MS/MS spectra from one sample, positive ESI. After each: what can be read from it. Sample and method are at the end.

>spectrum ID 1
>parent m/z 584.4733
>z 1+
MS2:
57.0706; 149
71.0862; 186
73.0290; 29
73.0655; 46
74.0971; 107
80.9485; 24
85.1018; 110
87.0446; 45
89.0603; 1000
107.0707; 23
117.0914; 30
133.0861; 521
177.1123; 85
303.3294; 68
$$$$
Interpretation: Likely formula C30H62O9 ([M+NH4]+, ion C30H66NO9+). Likely class: Organooxygen compounds. Retention time: 2077 s.
Peak assignments: 57.0706 C4H9+; 71.0862 C5H11+; 73.0655 C4H9O+; 85.1018 C6H13+; 87.0446 C4H7O2+; 89.0603 C4H9O2+; 133.0861 C6H13O3+; 177.1123 C8H17O4+
Structure candidates for C30H62O9 [M+NH4]+, most likely first: CCCCCCCCCCCCCCOCCOCCOCCOCCOCCOCCOCCOCCO: 0.53; something else: 0.47

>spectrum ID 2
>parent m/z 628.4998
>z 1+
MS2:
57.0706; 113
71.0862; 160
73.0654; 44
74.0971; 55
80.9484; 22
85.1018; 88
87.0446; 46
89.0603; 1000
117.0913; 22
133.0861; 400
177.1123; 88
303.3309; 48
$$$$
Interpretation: Likely formula C32H66O10 ([M+NH4]+, ion C32H70NO10+). Likely class: Organooxygen compounds. Retention time: 2084 s.
Peak assignments: 57.0706 C4H9+; 71.0862 C5H11+; 73.0654 C4H9O+; 85.1018 C6H13+; 87.0446 C4H7O2+; 89.0603 C4H9O2+; 133.0861 C6H13O3+; 177.1123 C8H17O4+
Structure candidates for C32H66O10 [M+NH4]+, most likely first: CCCCCCCCCCCCCCOCCOCCOCCOCCOCCOCCOCCOCCOCCO: 0.50; something else: 0.50

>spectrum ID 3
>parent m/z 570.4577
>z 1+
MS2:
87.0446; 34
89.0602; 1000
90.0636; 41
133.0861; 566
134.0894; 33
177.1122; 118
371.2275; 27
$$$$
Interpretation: Likely formula C29H60O9 ([M+NH4]+, ion C29H64NO9+). Likely class: Organooxygen compounds. Retention time: 2089 s.
Peak assignments: 89.0602 C4H9O2+; 133.0861 C6H13O3+; 177.1122 C8H17O4+
Structure candidates for C29H60O9 [M+NH4]+, most likely first: CCCCCCCCCCCC(C)OCCOCCOCCOCCOCCOCCOCCOCCO: 0.26; CCCCCCCCCCCCCOCCOCCOCCOCCOCCOCCOCCOCCO: 0.14; CCCCCCCCCCC(CC)OCCOCCOCCOCCOCCOCCOCCOCCO (in silico): 0.04; CCCCCCC(CCCCCC)OCCOCCOCCOCCOCCOCCOCCOCCO (in silico): 0.03; something else: 0.53

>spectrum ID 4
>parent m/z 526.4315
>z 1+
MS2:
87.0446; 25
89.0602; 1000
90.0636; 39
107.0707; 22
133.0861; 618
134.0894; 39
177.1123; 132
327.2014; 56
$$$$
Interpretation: Likely formula C27H56O8 ([M+NH4]+, ion C27H60NO8+). Likely class: Organooxygen compounds. Retention time: 2098 s.
Structure candidates for C27H56O8 [M+NH4]+, most likely first: CCCCCCCCCCCCCOCCOCCOCCOCCOCCOCCOCCO: 0.19; CCCCCCCCCCCC(C)OCCOCCOCCOCCOCCOCCOCCO (in silico): 0.10; something else: 0.71

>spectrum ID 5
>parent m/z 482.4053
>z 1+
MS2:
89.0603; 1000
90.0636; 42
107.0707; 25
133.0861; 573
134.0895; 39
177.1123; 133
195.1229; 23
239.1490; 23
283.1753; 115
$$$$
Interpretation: Likely formula C25H52O7 ([M+NH4]+, ion C25H56NO7+). Likely class: Organooxygen compounds. Retention time: 2107 s.
Peak assignments: 283.1753 C12H27O7+
Structure candidates for C25H52O7 [M+NH4]+, most likely first: CCCCCCCCCCCCCOCCOCCOCCOCCOCCOCCO: 0.28; CCCCCCCCCCCC(C)OCCOCCOCCOCCOCCOCCO (in silico): 0.06; something else: 0.66

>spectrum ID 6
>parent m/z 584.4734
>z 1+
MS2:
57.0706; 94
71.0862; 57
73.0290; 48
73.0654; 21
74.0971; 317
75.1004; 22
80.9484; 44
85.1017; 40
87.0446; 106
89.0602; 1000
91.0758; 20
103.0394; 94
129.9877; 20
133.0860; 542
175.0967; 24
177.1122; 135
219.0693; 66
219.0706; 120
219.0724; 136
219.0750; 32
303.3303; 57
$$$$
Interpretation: Ion formula C30H66NO9+; adduct and structure open. Likely class: Organooxygen compounds. Retention time: 2148 s.
Peak assignments: 57.0706 C4H9+; 71.0862 C5H11+; 73.0290 C3H5O2+; 87.0446 C4H7O2+; 89.0602 C4H9O2+; 103.0394 C4H7O3+; 133.0860 C6H13O3+; 177.1122 C8H17O4+

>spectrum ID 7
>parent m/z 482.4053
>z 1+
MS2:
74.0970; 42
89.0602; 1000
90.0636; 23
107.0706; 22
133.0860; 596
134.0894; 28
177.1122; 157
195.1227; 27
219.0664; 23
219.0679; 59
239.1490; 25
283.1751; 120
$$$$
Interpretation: Likely formula C25H52O7 ([M+NH4]+, ion C25H56NO7+). Likely class: Organooxygen compounds. Retention time: 2165 s.
Structure candidates for C25H52O7 [M+NH4]+, most likely first: CCCCCCCCCCCCCOCCOCCOCCOCCOCCOCCO: 0.21; CCCCCCCCCCCC(C)OCCOCCOCCOCCOCCOCCO (in silico): 0.12; CC(C)CCCCCCCCCCOCCOCCOCCOCCOCCOCCO: 0.03; something else: 0.64

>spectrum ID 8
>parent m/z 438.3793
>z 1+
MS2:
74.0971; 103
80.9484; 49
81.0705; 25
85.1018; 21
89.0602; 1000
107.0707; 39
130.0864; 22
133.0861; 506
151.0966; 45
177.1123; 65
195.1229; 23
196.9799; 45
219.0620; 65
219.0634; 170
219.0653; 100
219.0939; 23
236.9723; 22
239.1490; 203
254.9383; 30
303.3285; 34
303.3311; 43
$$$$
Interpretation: Likely formula C23H48O6 ([M+NH4]+, ion C23H52NO6+). Likely class: Organooxygen compounds. Retention time: 2177 s.
Peak assignments: 151.0966 C6H15O4+; 239.1490 C10H23O6+
Structure candidates for C23H48O6 [M+NH4]+, most likely first: 2-[2-[2-[2-(2-tridecoxyethoxy)ethoxy]ethoxy]ethoxy]ethanol, CCCCCCCCCCCCCOCCOCCOCCOCCOCCO: 0.19; CCCCCCCCCCCC(C)OCCOCCOCCOCCOCCO (in silico): 0.13; something else: 0.68

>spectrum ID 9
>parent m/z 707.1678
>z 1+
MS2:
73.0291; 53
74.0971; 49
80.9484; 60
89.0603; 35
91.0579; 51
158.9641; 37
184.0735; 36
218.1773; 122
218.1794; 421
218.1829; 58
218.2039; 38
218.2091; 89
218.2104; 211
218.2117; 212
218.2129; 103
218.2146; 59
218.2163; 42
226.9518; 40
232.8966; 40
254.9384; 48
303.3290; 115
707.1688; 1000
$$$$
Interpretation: Best formula C28H28F2N8O10S as [M+H]+; not identified further. Retention time: 2190 s.
Peak assignments: 73.0291 C3H5O2+; 74.0971 C4H12N+; 89.0603 C4H9O2+; 91.0579 C4H11S+; 184.0735 C4H11FN3O4+; 707.1688 C28H29F2N8O10S+ precursor

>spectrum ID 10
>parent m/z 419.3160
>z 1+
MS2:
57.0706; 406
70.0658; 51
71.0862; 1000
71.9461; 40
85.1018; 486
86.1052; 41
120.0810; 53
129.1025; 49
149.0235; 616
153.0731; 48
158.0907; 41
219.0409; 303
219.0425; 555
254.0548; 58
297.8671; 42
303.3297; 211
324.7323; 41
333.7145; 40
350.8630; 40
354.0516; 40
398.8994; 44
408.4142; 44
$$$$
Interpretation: Likely formula C26H42O4 ([M+H]+, ion C26H43O4+). Likely class: Benzene and substituted derivatives. Retention time: 2267 s.
Peak assignments: 57.0706 C4H9+; 71.0862 C5H11+; 85.1018 C6H13+; 149.0235 C8H5O3+
Structure candidates for C26H42O4 [M+H]+, most likely first: Maxacalcitol, C=C1C(=CC=C2CCCC3(C)C2CCC3C(C)OCCC(C)(C)O)CC(O)CC1O: 0.35; Diisononyl phthalate, CC(C)CCCCCCOC(=O)c1ccccc1C(=O)OCCCCCCC(C)C: 0.10; Octyl decyl phthalate, CCCCCCCCCCOC(=O)c1ccccc1C(=O)OCCCCCCCC: 0.08; Dinonyl phthalate, CCCCCCCCCOC(=O)c1ccccc1C(=O)OCCCCCCCCC: 0.03; something else: 0.44

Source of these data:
Sample origin: Vipera
Mass spectrometer: Q Exactive HF
Preparation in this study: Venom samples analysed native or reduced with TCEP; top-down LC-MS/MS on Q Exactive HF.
Study design: Top-down proteomics of venoms from twelve Turkish viper species. Each venom was analysed native and after reduction with TCEP to characterise venom proteoforms including disulfide-bonded ones.
Sample: treatment: native (not reduced); material: venom
Title: Top-down venomics of 12 turkish viper species
Keywords: Venom, Top-down proteomics, Top-down venomics
MassIVE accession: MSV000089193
